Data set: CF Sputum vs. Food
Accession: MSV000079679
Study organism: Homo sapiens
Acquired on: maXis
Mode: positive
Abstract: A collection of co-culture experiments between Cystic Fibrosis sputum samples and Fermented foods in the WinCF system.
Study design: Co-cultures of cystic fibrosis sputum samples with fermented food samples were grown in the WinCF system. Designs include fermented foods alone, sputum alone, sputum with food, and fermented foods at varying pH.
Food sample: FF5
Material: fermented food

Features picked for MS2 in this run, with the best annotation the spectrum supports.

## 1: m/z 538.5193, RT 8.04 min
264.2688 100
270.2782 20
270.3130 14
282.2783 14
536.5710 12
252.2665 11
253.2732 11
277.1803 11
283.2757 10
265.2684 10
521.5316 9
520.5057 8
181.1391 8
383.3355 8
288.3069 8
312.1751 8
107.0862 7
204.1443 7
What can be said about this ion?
Head-group and chain ions give ceramide: Cer 18:1;O2/16:0, C34H67NO3, [M+H]+.
Assigned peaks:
- m/z 107.0862 C8H11+
- m/z 270.2782 C17H36NO+
- m/z 282.2783 C18H36NO+

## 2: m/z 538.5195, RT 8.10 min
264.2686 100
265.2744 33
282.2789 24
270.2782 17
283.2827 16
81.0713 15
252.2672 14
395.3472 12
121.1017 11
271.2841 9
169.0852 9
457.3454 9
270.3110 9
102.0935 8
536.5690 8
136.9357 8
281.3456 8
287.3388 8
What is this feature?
Lipid: Cer 18:1;O2/16:0 (C34H67NO3, [M+H]+).
Assigned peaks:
- m/z 121.1017 C9H13+
- m/z 169.0852 C9H13O3+
- m/z 270.2782 C17H36NO+
- m/z 282.2789 C18H36NO+

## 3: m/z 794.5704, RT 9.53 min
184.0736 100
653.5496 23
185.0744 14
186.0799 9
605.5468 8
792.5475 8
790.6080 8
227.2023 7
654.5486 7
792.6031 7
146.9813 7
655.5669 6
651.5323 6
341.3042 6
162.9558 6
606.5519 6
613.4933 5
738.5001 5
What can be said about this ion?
Composition C45H81NO8P+; not identified further. Class: Glycerophospholipids.
Assigned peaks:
- m/z 341.3042 C21H41O3+
- m/z 654.5486 C42H72NO4+
- m/z 655.5669 C43H75O4+

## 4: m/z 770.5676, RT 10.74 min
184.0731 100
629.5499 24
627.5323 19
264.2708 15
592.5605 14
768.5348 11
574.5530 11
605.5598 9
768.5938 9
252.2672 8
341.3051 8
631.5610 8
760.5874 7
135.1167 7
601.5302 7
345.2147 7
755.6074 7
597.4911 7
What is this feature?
Composition C43H81NO8P+; not identified further. Class: Glycerophospholipids.
Assigned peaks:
- m/z 135.1167 C10H15+
- m/z 341.3051 C21H41O3+
- m/z 601.5302 C36H74O4P+
- m/z 629.5499 C41H73O4+

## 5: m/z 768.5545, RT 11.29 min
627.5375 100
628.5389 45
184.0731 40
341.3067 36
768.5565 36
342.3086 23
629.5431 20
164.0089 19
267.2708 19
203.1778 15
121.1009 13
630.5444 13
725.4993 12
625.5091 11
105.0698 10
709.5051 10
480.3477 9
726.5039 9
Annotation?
Composition C43H79NO8P+; not identified further. Class: Glycerophospholipids.
Assigned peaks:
- m/z 105.0698 C8H9+
- m/z 121.1009 C9H13+
- m/z 341.3067 C21H41O3+
- m/z 480.3477 C24H51NO6P+
- m/z 627.5375 C41H71O4+
- m/z 725.4993 C40H72NO8P+•
- m/z 768.5565 precursor

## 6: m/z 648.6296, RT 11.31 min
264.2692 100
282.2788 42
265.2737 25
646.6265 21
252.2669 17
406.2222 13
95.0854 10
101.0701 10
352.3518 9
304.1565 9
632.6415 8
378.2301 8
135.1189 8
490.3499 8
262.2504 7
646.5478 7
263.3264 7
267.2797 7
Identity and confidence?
Head-group and chain ions give ceramide: Cer 18:1;O2/24:1, C42H81NO3, [M+H]+.
Assigned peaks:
- m/z 95.0854 C7H11+
- m/z 282.2788 C18H36NO+

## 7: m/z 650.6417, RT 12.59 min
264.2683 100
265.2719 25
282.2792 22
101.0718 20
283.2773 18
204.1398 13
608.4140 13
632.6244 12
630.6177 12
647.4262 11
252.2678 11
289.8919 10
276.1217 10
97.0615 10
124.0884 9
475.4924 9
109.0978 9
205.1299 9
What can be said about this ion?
Cer 18:1;O2/24:0, C42H83NO3, [M+H]+; ceramide by its class-specific fragments.
Assigned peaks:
- m/z 252.2678 C17H34N+
- m/z 282.2792 C18H36NO+

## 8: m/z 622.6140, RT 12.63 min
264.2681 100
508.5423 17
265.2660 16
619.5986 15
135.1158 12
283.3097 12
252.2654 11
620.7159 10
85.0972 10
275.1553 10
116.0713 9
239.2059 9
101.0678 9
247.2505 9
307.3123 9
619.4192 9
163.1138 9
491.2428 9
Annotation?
ceramide; Cer 18:1;O2/22:0; C40H79NO3; [M+H]+.
Assigned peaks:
- m/z 116.0713 C5H10NO2+

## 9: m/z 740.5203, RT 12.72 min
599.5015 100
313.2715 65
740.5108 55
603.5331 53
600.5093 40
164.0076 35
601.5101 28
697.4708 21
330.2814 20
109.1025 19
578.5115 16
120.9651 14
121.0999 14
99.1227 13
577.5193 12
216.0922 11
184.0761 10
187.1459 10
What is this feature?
The ion is best explained as C41H75NO8P+.
Assigned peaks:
- m/z 577.5193 C37H69O4+
- m/z 599.5015 C39H67O4+
- m/z 600.5093 C39H68O4+•
- m/z 603.5331 C39H71O4+
- m/z 697.4708 C38H68NO8P+•

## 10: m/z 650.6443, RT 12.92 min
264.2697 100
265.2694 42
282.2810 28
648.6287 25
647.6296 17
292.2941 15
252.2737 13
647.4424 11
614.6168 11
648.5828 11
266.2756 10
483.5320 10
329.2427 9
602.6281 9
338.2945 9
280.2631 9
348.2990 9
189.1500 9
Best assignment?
[M+H]+ of Cer 18:1;O2/24:0, C42H83NO3 (rule-based lipid annotation).
Assigned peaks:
- m/z 280.2631 C18H34NO+
- m/z 282.2810 C18H36NO+

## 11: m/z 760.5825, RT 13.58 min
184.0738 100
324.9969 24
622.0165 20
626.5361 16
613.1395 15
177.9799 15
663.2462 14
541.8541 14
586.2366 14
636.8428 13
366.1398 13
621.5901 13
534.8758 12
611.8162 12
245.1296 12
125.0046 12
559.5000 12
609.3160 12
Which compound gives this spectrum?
Level 3: PC 34:1 | C42H82NO8P | [M+H]+.
Assigned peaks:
- m/z 245.1296 C12H22O3P+
